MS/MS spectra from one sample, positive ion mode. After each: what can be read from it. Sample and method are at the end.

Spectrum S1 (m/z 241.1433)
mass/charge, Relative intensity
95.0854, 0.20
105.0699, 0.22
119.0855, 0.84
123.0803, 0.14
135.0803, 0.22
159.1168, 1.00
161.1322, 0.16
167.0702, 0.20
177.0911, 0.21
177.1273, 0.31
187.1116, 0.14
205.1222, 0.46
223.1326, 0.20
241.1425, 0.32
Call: Ion C13H21O4+, likely [M+H]+ of C13H20O4; structure open. (p = 0.88). Eluted at 3.3 min.
Peaks: 95.0854 C7H11+ loss of C6H10O4; 105.0699 C8H9+ loss of C5H12O4; 119.0855 C9H11+ loss of C4H10O4; 123.0803 C8H11O+ loss of C5H10O3; 135.0803 C9H11O+ loss of C4H10O3; 159.1168 C12H15+ loss of CH6O4; 161.1322 C12H17+ loss of CH4O4; 167.0702 C9H11O3+ loss of C4H10O; 177.0911 C11H13O2+ loss of C2H8O2; 177.1273 C12H17O+ loss of CH2O2 + H2O; 187.1116 C13H15O+ loss of 3 H2O; 205.1222 C13H17O2+ loss of 2 H2O; 223.1326 C13H19O3+ loss of H2O; 241.1425 precursor

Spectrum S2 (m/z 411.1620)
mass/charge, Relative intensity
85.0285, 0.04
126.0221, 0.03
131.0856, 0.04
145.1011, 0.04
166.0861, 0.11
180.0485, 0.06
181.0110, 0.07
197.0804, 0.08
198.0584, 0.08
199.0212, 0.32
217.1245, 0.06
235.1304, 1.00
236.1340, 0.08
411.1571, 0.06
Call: Ion C18H28NaO9+, likely [M+Na]+ of C18H28O9; structure open. (p = 0.94). Eluted at 3.3 min.
Peaks: 85.0285 C4H5O2+; 181.0110 C6H6NaO5+; 197.0804 C10H13O4+; 199.0212 C6H8NaO6+; 235.1304 C12H20NaO3+ loss of C6H8O6

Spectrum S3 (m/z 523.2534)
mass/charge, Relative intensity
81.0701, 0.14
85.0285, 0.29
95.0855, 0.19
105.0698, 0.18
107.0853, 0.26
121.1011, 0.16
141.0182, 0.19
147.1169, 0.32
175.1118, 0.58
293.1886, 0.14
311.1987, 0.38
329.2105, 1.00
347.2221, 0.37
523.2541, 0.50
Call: Ion C27H39O10+, likely [M+H]+ of C27H38O10; structure open. Class: Steroids and steroid derivatives. (p = 0.91). Eluted at 3.4 min.
Peaks: 81.0701 C6H9+; 85.0285 C4H5O2+; 95.0855 C7H11+; 105.0698 C8H9+; 107.0853 C8H11+; 121.1011 C9H13+; 141.0182 C6H5O4+; 147.1169 C11H15+; 175.1118 C12H15O+; 293.1886 C21H25O+; 329.2105 C21H29O3+ loss of C6H10O7; 347.2221 C21H31O4+ loss of C6H8O6; 523.2541 precursor

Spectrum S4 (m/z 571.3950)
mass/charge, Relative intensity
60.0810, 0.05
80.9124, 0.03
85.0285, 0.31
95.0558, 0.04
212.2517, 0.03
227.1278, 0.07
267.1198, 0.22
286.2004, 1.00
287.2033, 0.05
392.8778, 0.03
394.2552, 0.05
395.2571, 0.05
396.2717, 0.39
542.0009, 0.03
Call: The ion is C30H55N2O8+. Class: Fatty Acyls. (p = 0.97). Eluted at 3.4 min.
Peaks: 60.0810 C3H10N+; 85.0285 C4H5O2+; 227.1278 C12H19O4+; 267.1198 C9H19N2O7+; 286.2004 C15H28NO4+

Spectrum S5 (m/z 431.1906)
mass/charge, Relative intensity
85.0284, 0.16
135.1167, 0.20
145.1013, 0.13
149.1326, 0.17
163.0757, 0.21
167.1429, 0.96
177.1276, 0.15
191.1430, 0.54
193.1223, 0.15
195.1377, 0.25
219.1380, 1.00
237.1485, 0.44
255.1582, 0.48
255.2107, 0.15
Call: Ion C20H31O10+, likely [M+H]+ of C20H30O10; structure open. (p = 0.82). Eluted at 3.4 min.
Peaks: 85.0284 C4H5O2+; 135.1167 C10H15+; 145.1013 C11H13+; 149.1326 C11H17+; 163.0757 C10H11O2+; 167.1429 C11H19O+; 177.1276 C12H17O+; 191.1430 C13H19O+; 193.1223 C12H17O2+; 195.1377 C12H19O2+; 219.1380 C14H19O2+; 237.1485 C14H21O3+ loss of C6H10O7; 255.1582 C14H23O4+ loss of C6H8O6

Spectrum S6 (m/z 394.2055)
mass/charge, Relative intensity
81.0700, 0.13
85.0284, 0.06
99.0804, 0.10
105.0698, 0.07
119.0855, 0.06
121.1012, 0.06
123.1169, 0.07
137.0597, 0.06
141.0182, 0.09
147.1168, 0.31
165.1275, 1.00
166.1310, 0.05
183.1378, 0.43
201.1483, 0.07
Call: Ion C17H32NO9+, likely [M+NH4]+ of C17H28O9; structure open. (p = 0.98). Eluted at 3.4 min.
Peaks: 81.0700 C6H9+; 85.0284 C4H5O2+; 99.0804 C6H11O+; 105.0698 C8H9+; 119.0855 C9H11+; 121.1012 C9H13+; 123.1169 C9H15+; 137.0597 C8H9O2+; 141.0182 C6H5O4+; 147.1168 C11H15+; 165.1275 C11H17O+; 183.1378 C11H19O2+; 201.1483 C11H21O3+ loss of C6H11NO6

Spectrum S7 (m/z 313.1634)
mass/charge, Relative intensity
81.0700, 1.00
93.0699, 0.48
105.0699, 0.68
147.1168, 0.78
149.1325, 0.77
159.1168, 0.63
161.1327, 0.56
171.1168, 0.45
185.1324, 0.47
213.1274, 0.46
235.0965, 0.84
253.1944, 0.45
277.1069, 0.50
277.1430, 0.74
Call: Ion C16H25O6+, likely [M+H]+ of C16H24O6; structure open. (p = 0.75). Eluted at 3.5 min.
Peaks: 81.0700 C6H9+; 93.0699 C7H9+; 105.0699 C8H9+; 147.1168 C11H15+ loss of C5H10O6; 149.1325 C11H17+ loss of C5H8O6; 159.1168 C12H15+ loss of C4H10O6; 161.1327 C12H17+ loss of C4H8O6; 171.1168 C13H15+ loss of C3H10O6; 185.1324 C14H17+ loss of C2H8O6; 213.1274 C15H17O+ loss of CH8O5; 235.0965 C13H15O4+ loss of C3H10O2; 277.1430 C16H21O4+ loss of 2 H2O

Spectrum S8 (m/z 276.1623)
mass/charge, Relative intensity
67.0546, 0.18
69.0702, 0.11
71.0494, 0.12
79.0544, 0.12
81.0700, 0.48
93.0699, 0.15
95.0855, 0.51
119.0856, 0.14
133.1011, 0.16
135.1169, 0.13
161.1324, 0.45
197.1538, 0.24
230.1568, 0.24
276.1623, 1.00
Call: Ion C13H26NO3S+; neutral C13H25NO3S, RDBE 2; structure open. Eluted at 3.5 min.
Peaks: 67.0546 C5H7+; 69.0702 C5H9+; 71.0494 C4H7O+; 79.0544 C6H7+ loss of C7H19NO3S; 81.0700 C6H9+ loss of C7H17NO3S; 93.0699 C7H9+ loss of C6H17NO3S; 95.0855 C7H11+ loss of C6H15NO3S; 119.0856 C9H11+ loss of C4H15NO3S; 133.1011 C10H13+ loss of C3H13NO3S; 135.1169 C10H15+ loss of C3H11NO3S; 161.1324 C12H17+ loss of CH9NO3S; 197.1538 C12H21O2+ loss of CH5NOS; 230.1568 C12H24NOS+ loss of CH2O2; 276.1623 precursor

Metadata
Sample origin: Homo sapiens
Instrument: Q Exactive
Method: C18 RP-UHPLC, positive mode, Q Exactive
Material: urine
Study: IIN - Seed Urine Data
